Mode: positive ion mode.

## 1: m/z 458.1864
70.0659[379](C4H8N+) 85.0289[23] 116.0709[999](C5H10NO2+) 278.0807[19] 361.1153[18]
Annotation: Composition C17H32NO13+; not identified further. Confidence 0.97. Collision energy 27.5.

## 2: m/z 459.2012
137.0597[999](C8H9O2+) 151.0753[181](C9H11O2+) 161.0589[83](C10H9O2+) 163.0750[91](C10H11O2+) 175.0753[248](C11H11O2+) 195.1016[146](C11H15O3+) 219.1016[82](C13H15O3+) 355.1549[89](C21H23O5+ loss of C4H8O3) 367.1541[106](C22H23O5+ loss of C3H8O3) 459.2016[115](precursor)
Annotation: Best ion formula, uncertain: C25H31O8+. Confidence 0.86. Collision energy 27.5.

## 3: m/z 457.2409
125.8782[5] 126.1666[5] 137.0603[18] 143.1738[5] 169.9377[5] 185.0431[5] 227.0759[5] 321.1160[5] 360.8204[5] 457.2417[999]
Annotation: No annotation. Collision energy 27.5.

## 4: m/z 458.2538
69.0342[55](C4H5O+) 83.0497[22] 91.0547[24] 107.0859[120](C8H11+) 111.0443[22] 119.0857[999](C9H11+) 133.0642[18] 135.0805[308](C9H11O+) 281.1381[32] 415.2116[140](C24H31O6+ loss of C2H5N)
Annotation: The ion is best explained as C26H36NO6+. Collision energy 27.5.

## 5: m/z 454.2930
57.0708[259](C4H9+) 62.0610[265](C2H8NO+) 71.0864[189](C5H11+) 85.1018[137](C6H13+) 95.0861[143](C7H11+) 282.2791[131](C18H36NO+ loss of C3H9O6P) 313.2735[999](C19H37O3+ loss of C2H8NO4P) 393.2369[103] 436.2811[244] 454.2923[245](precursor)
Annotation: [M+H]+ of LPE 16:0, C21H44NO7P (rule-based lipid annotation). Collision energy 27.5.

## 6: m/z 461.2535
93.0704[279](C7H9+) 95.0499[260](C6H7O+) 105.0704[331](C8H9+) 107.0859[328](C8H11+) 119.0856[318](C9H11+) 121.1014[466](C9H13+) 133.1013[703](C10H13+) 135.0804[999](C9H11O+) 161.0959[359](C11H13O+) 281.1898[676](C20H25O+ loss of C6H12O6)
Annotation: Level 3: related to the [M+H-H2O]+ ion of Card-20(22)-enolide, 3-[(6-deoxy-alpha-L-mannopyranosyl)oxy]-14-hydroxy-, (3beta,9xi)-, CC1OC(OC2CCC3(C)C(CCC4C3CCC3(C)C(C5=CC(=O)OC5)CCC43O)C2)C(O)C(O)C1O, with -C3H6 (-42.0470 Da). That gives C26H37O7+. Collision energy 27.5.

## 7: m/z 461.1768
57.0344[135](C3H5O+) 69.0343[154](C4H5O+) 73.0292[603](C3H5O2+) 85.0291[327](C4H5O2+) 97.0290[296](C5H5O2+) 115.0393[249](C5H7O3+) 132.0445[999](C8H6NO+) 133.0496[133] 145.0495[123](C6H9O4+) 295.1024[157](C11H19O9+ loss of C8H10N2O2)
Annotation: Ion C19H29N2O11+, likely [M+NH4]+ of C19H25NO11; structure open. Likely class: Organooxygen compounds. Confidence 0.98. Collision energy 27.5.
Ranked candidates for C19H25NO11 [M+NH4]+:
N#CC(OC1OC(COC2OCC(O)C(O)C2O)C(O)C(O)C1O)c1ccc(O)cc1 (in silico) 0.21
none of these 0.79

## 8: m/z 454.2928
57.0345[93](C3H5O+) 57.0708[268](C4H9+) 71.0863[256](C5H11+) 81.0705[91](C6H9+) 83.0862[69](C6H11+) 85.1019[150](C6H13+) 95.0860[136](C7H11+) 109.1017[75](C8H13+) 282.2783[79] 313.2735[999](C19H37O3+ loss of C2H8NO4P)
Annotation: lysophosphatidylethanolamine; LPE 16:0; C21H44NO7P; [M+H]+. Branching and the place of the chain on the backbone are not determined. Collision energy 27.5.

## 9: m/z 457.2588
83.0498[431](C5H7O+) 93.0703[287](C7H9+) 95.0496[301](C6H7O+) 107.0859[482](C8H11+) 119.0857[366](C9H11+) 135.0806[394](C9H11O+) 145.1018[309](C11H13+) 279.1740[634](C20H23O+ loss of C7H14O5) 297.1853[999](C20H25O2+ loss of C7H12O4) 457.2571[579](precursor)
Annotation: Composition C27H37O6+; not identified further. Confidence 1.00. Collision energy 27.5.

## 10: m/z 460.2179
83.0862[316](C6H11+) 106.0656[317](C7H8N+) 108.0813[410](C7H10N+) 124.0761[146](C7H10NO+) 129.0912[120](C7H13O2+) 134.0602[199](C8H8NO+) 136.0757[153](C8H10NO+) 152.0707[842](C8H10NO2+) 170.0813[294](C8H12NO3+) 460.2199[999](precursor)
Annotation: Best ion formula, uncertain: C21H34NO10+. Confidence 0.86. Collision energy 27.5.

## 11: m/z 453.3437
69.0706[92](C5H9+) 96.0813[383](C6H10N+) 113.1077[228](C6H13N2+) 114.0916[864](C6H12NO+) 209.1647[536](C12H21N2O+) 226.1911[97](C12H24N3O+) 227.1752[126](C12H23N2O2+) 228.1592[160](C12H22NO3+) 322.2489[173](C18H32N3O2+ loss of C6H13NO2) 453.3434[999](precursor)
Annotation: Composition C24H45N4O4+; not identified further. Likely class: Lactams. Confidence 0.99. Collision energy 27.5.

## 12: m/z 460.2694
69.0343[38] 107.0860[105](C8H11+) 111.0444[22] 119.0858[999](C9H11+) 120.0892[23] 129.0549[14] 135.0805[245](C9H11O+) 281.1385[36] 415.2115[180](C24H31O6+ loss of C2H7N) 460.2688[74](precursor)
Annotation: Level 4: C26H38NO6+. Collision energy 27.5.

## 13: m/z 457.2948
95.0860[108](C7H11+) 111.0808[111](C7H11O+) 259.1438[122] 260.1469[137] 299.1642[217](C19H23O3+ loss of C9H18O2) 309.1838[120] 327.1949[151](C21H27O3+ loss of C7H14O2) 383.2153[210] 439.2837[173](C28H39O4+ loss of H2O) 457.2945[999](precursor)
Annotation: Composition C28H41O5+; not identified further. Likely class: Steroids and steroid derivatives. Confidence 0.92. Collision energy 27.5.
Ranked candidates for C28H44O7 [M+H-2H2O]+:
C=C(CC(O)C(C)(O)C1CCC2(O)C3=CC(=O)C4CC(O)C(O)CC4(C)C3C(O)CC12C)C(C)C 0.19
24(28)-Dehydromakisterone, C=C(CC(O)C(C)(O)C1CCC2(O)C3=CC(=O)C4CC(O)C(O)CC4(C)C3CCC12C)C(C)(C)O 0.03
none of these 0.78

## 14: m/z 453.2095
76.0395[7] 105.0336[7] 139.0395[7] 142.0099[7] 179.0699[8] 185.0430[11] 273.1452[9] 291.1565[604](C15H24NaO4+ loss of C6H10O5) 376.9778[8] 453.2092[999](precursor)
Annotation: Ion C21H34NaO9+, likely [M+Na]+ of C21H34O9; structure open. Confidence 0.97. Collision energy 27.5.

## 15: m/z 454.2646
67.0551[460](C5H7+) 81.0706[999](C6H9+) 85.0290[679](C4H5O2+) 99.0444[470](C5H7O2+) 123.1170[686](C9H15+) 141.1274[483](C9H17O+) 161.1326[639](C12H17+) 221.1533[549](C14H21O2+) 239.1642[735](C14H23O3+) 257.1742[745](C14H25O4+ loss of C6H15NO6)
Annotation: Ion C20H40NO10+, likely [M+NH4]+ of C20H36O10; structure open. Confidence 0.98. Collision energy 27.5.

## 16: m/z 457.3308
57.0708[288](C4H9+) 67.0550[128](C5H7+) 109.1015[671](C8H13+) 173.0961[189](C12H13O+) 191.1064[136](C12H15O2+) 301.1802[340](C19H25O3+ loss of C10H20O) 313.2161[118](C21H29O2+ loss of C8H16O2) 331.2265[383](C21H31O3+ loss of C8H14O) 439.3213[214](C29H43O3+ loss of H2O) 457.3317[999](precursor)
Annotation: Composition C29H45O4+; not identified further. Likely class: Steroids and steroid derivatives. Confidence 0.96. Collision energy 27.5.

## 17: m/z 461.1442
107.0496[999](C7H7O+) 205.0495[155](C11H9O4+) 235.0602[322](C12H11O5+) 259.0603[95](C14H11O5+) 311.0914[198](C18H15O5+ loss of C5H10O5) 341.1022[227](C19H17O6+ loss of C4H8O4) 365.1001[77] 425.1224[72](C23H21O8+ loss of 2 H2O) 443.1331[104](C23H23O9+ loss of H2O) 461.1441[744](precursor)
Annotation: Ion C23H25O10+, likely [M+H]+ of C23H24O10; structure open. Confidence 0.99. Collision energy 27.5.

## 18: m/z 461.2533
93.0704[314](C7H9+) 105.0706[314](C8H9+) 119.0854[349](C9H11+) 143.0859[306](C11H11+) 145.1014[239](C11H13+) 157.1014[237](C12H13+) 181.1011[502](C14H13+) 195.1166[320](C15H15+) 223.1482[999](C17H19+) 281.1893[434](C20H25O+ loss of C6H12O6)
Annotation: Composition C26H37O7+; not identified further. Confidence 0.99. Collision energy 27.5.

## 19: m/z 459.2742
55.0552[145](C4H7+) 67.0551[185](C5H7+) 79.0549[137](C6H7+) 83.0864[109](C6H11+) 97.1017[235](C7H13+) 117.0703[130](C9H9+) 125.0963[180](C8H13O+) 215.1436[145](C15H19O+) 441.2638[179](C27H37O5+ loss of H2O) 459.2736[999](precursor)
Annotation: Composition C27H39O6+; not identified further. Confidence 0.95. Collision energy 27.5.

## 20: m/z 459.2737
55.0551[212](C4H7+) 67.0550[257](C5H7+) 81.0705[210](C6H9+) 97.1017[358](C7H13+) 117.0701[323](C9H9+) 125.0962[324](C8H13O+) 131.0856[259](C10H11+) 215.1430[425](C15H19O+) 441.2628[478](C27H37O5+ loss of H2O) 459.2743[999](precursor)
Annotation: Composition C27H39O6+; not identified further. Confidence 0.95. Collision energy 27.5.

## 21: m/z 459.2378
105.0705[392](C8H9+) 119.0861[358](C9H11+) 143.0859[323](C11H11+) 195.1168[428](C15H15+) 206.1091[437](C16H14+•) 221.1322[600](C17H17+) 239.1432[746](C17H19O+) 261.1647[419](C20H21+ loss of C6H14O7) 279.1737[999](C20H23O+ loss of C6H12O6) 297.1848[783](C20H25O2+ loss of C6H10O5)
Annotation: Composition C26H35O7+; not identified further. Confidence 0.99. Collision energy 27.5.
Ranked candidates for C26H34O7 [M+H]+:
TNA-47DEN, CC(=O)OC1C2=C(C)C(=O)CC(C(OC(C)=O)C3C(C)=CC=CC3(C)C1OC(C)=O)C2(C)C 0.13
none of these 0.87

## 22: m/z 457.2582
55.0552[264](C4H7+) 83.0498[999](C5H7O+) 107.0859[164](C8H11+) 119.0857[108](C9H11+) 143.0701[77](C7H11O3+) 149.0953[89](C10H13O+) 269.1905[66](C19H25O+ loss of C8H12O5) 279.1754[112](C20H23O+ loss of C7H14O5) 297.1849[458](C20H25O2+ loss of C7H12O4) 457.2587[78](precursor)
Annotation: Composition C27H37O6+; not identified further. Confidence 1.00. Collision energy 27.5.

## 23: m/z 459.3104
95.0496[109](C6H7O+) 95.0860[182](C7H11+) 111.0808[108](C7H11O+) 113.0962[115](C7H13O+) 173.1327[136](C13H17+) 301.1798[248](C19H25O3+ loss of C9H18O2) 329.2097[144] 371.2215[195](C23H31O4+ loss of C5H12O) 441.2998[312](C28H41O4+ loss of H2O) 459.3104[999](precursor)
Annotation: Composition C28H43O5+; not identified further. Likely class: Steroids and steroid derivatives. Confidence 1.00. Collision energy 27.5.

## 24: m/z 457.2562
69.0704[11](C5H9+) 95.0861[15](C7H11+) 105.0333[12](C7H5O+) 105.0702[17](C8H9+) 107.0858[59](C8H11+) 109.1015[22](C8H13+) 135.0805[251](C9H11O+) 269.8425[12] 397.2348[238](C23H34NaO4+ loss of C2H4O2) 457.2554[999](precursor)
Annotation: Ion C25H38NaO6+, likely [M+Na]+ of C25H38O6; structure open. Confidence 0.98. Collision energy 27.5.
Ranked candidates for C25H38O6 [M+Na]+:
CC(=O)OCC(=O)C1CCC2C3CCC4CC(OC(C)=O)CCC4(C)C3C(O)CC12C 0.06
CC(=O)OC1CCC2(C)C3CCC4(C)C(C(C)=O)CCC4C3CC(OC(C)=O)C2(O)C1 0.06
CC(=O)OC1CCC2(C)C(CCC3C4CCC(C(C)OC(C)=O)C4(C)CC(=O)C32O)C1 0.05
COC(=O)C1=CCC2C(C)(C)CCCC2(C)C1CCC(C)=C(COC(C)=O)OC(C)=O (in silico) 0.04
Murrayanolide, CC(=O)OCC12CCC3C(C)(C)CCCC3(C)C1C(OC(C)=O)CC1(C)OC(=O)CC12 0.03
none of these 0.76

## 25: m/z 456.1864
70.0659[642](C4H8N+) 98.0606[48](C5H8NO+) 109.0286[53](C6H5O2+) 109.1014[41](C8H13+) 112.0760[999](C6H10NO+) 127.1119[64](C8H15O+) 140.0706[429](C7H10NO2+) 158.0811[120](C7H12NO3+) 284.1123[161](C13H18NO6+ loss of C8H12O4) 302.1228[62](C13H20NO7+ loss of C8H10O3)
Annotation: Ion C21H30NO10+, likely [M+H]+ of C21H29NO10; structure open. Likely class: Carboxylic acids and derivatives. Confidence 0.94. Collision energy 27.5.

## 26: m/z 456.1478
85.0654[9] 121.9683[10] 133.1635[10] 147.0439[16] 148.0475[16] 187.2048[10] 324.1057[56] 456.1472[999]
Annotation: Unknown. Collision energy 27.5.

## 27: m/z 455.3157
69.0707[84](C5H9+) 107.0859[89](C8H11+) 109.1015[112](C8H13+) 145.1015[138](C11H13+) 173.0965[88](C12H13O+) 173.1326[303](C13H17+) 329.2103[114] 353.2121[109](C23H29O3+ loss of C6H14O) 437.3055[177](C29H41O3+ loss of H2O) 455.3155[999](precursor)
Annotation: Composition C29H43O4+; not identified further. Likely class: Steroids and steroid derivatives. Confidence 0.99. Collision energy 27.5.

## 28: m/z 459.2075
57.0345[75](C3H5O+) 69.0343[89](C4H5O+) 85.0290[52](C4H5O2+) 97.0288[53](C5H5O2+) 99.0447[67](C5H7O2+) 99.0808[182](C6H11O+) 117.0549[46](C5H9O3+) 117.0913[999](C6H13O2+) 153.0762[72](C5H13O5+) 163.0964[105](C7H15O4+)
Annotation: Composition C18H35O13+; not identified further. Confidence 0.98. Collision energy 27.5.

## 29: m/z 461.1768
57.0344[135](C3H5O+) 69.0343[154](C4H5O+) 73.0292[603](C3H5O2+) 85.0291[327](C4H5O2+) 97.0290[296](C5H5O2+) 115.0393[249](C5H7O3+) 132.0445[999](C8H6NO+) 133.0496[133] 145.0495[123](C6H9O4+) 295.1024[157](C11H19O9+ loss of C8H10N2O2)
Annotation: Ion C19H29N2O11+, likely [M+NH4]+ of C19H25NO11; structure open. Likely class: Organooxygen compounds. Confidence 0.98. Collision energy 27.5.
Ranked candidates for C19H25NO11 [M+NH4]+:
N#CC(OC1OC(COC2OCC(O)C(O)C2O)C(O)C(O)C1O)c1ccc(O)cc1 (in silico) 0.21
none of these 0.79

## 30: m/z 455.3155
85.0655[126](C5H9O+) 109.1016[121](C8H13+) 125.0965[122](C8H13O+) 145.1015[101](C11H13+) 173.1325[545](C13H17+) 301.1796[154](C19H25O3+ loss of C10H18O) 311.2003[142](C21H27O2+ loss of C8H16O2) 329.2105[189](C21H29O3+ loss of C8H14O) 437.3040[122] 455.3153[999](precursor)
Annotation: Composition C29H43O4+; not identified further. Likely class: Steroids and steroid derivatives. Confidence 0.99. Collision energy 27.5.

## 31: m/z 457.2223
119.0856[582](C9H11+) 171.1166[328](C13H15+) 205.1224[336](C13H17O2+) 207.1170[322](C16H15+) 267.1745[373](C19H23O+ loss of C7H10O6) 277.1580[485](C20H21O+ loss of C6H12O6) 295.1693[999](C20H23O2+ loss of C6H10O5) 313.1785[977] 355.1908[649](C22H27O4+ loss of C4H6O3) 457.2236[852](precursor)
Annotation: Composition C26H33O7+; not identified further. Likely class: Prenol lipids. Confidence 0.99. Collision energy 27.5.

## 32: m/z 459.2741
81.0343[480] 93.0704[557](C7H9+) 95.0499[277](C6H7O+) 107.0862[430](C8H11+) 119.0858[283](C9H11+) 133.1012[405](C10H13+) 135.0805[899](C9H11O+) 145.1013[240](C11H13+) 161.0962[999](C11H13O+) 283.2054[438]
Annotation: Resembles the [M+H]+ spectrum of Gamabufotalin (CC12CCC(O)CC1CCC1C2C(O)CC2(C)C(c3ccc(=O)oc3)CCC12O, m/z 403.2479); the precursor differs by +C3H4O. Ion C27H39O6+, neutral C27H38O6. The formula is firmer than the structure. Collision energy 27.5.

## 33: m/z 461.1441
107.0495[999](C7H7O+) 205.0496[202](C11H9O4+) 235.0599[297](C12H11O5+) 311.0909[817](C18H15O5+ loss of C5H10O5) 341.1016[573](C19H17O6+ loss of C4H8O4) 365.1019[337](C21H17O6+ loss of C2H8O4) 395.1129[208](C22H19O7+ loss of CH6O3) 425.1215[123] 443.1344[244](C23H23O9+ loss of H2O) 461.1431[242](precursor)
Annotation: Composition C23H25O10+; not identified further. Confidence 1.00. Collision energy 27.5.

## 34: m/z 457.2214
83.0496[263](C5H7O+) 205.1220[412](C13H17O2+) 217.1220[276](C14H17O2+) 247.1321[249](C15H19O3+) 295.1693[705](C20H23O2+ loss of C6H10O5) 313.1791[801] 355.1903[873](C22H27O4+ loss of C4H6O3) 397.1996[329] 415.2119[358](C24H31O6+ loss of C2H2O) 457.2220[999](precursor)
Annotation: Composition C26H33O7+; not identified further. Likely class: Prenol lipids. Confidence 0.99. Collision energy 27.5.

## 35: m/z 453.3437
96.0813[182](C6H10N+) 113.1076[115](C6H13N2+) 114.0916[598](C6H12NO+) 209.1648[517](C12H21N2O+) 226.1911[157](C12H24N3O+) 227.1754[79](C12H23N2O2+) 228.1594[134](C12H22NO3+) 322.2481[296] 435.3315[175] 453.3432[999](precursor)
Annotation: Composition C24H45N4O4+; not identified further. Likely class: Lactams. Confidence 0.99. Collision energy 27.5.

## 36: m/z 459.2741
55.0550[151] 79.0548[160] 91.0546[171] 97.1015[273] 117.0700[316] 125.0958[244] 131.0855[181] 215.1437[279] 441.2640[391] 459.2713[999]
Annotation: No confident match or formula. Collision energy 27.5.

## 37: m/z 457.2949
55.0552[124](C4H7+) 81.0707[154](C6H9+) 83.0861[109](C6H11+) 99.0810[151](C6H11O+) 127.0754[108](C7H11O2+) 173.0965[110](C12H13O+) 191.1069[112](C12H15O2+) 301.1793[180](C19H25O3+ loss of C9H16O2) 439.2826[142] 457.2951[999](precursor)
Annotation: Composition C28H41O5+; not identified further. Likely class: Steroids and steroid derivatives. Confidence 0.99. Collision energy 27.5.

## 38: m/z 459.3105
95.0861[879](C7H11+) 107.0861[122](C8H11+) 113.0964[495](C7H13O+) 121.1014[160](C9H13+) 149.0962[131](C10H13O+) 189.0912[111](C12H13O2+) 191.1073[108](C12H15O2+) 302.1879[140](C19H26O3+•) 317.2114[208](C20H29O3+ loss of C8H14O2) 459.3101[999](precursor)
Annotation: Composition C28H43O5+; not identified further. Confidence 0.99. Collision energy 27.5.

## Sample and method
Organism listed for the study: Taxus wallichiana var. chinensis
Acquired on: Q Exactive
Study: Reference metabolome of Taxus wallichiana var. chinensis, several tissues, redundant spectra removed
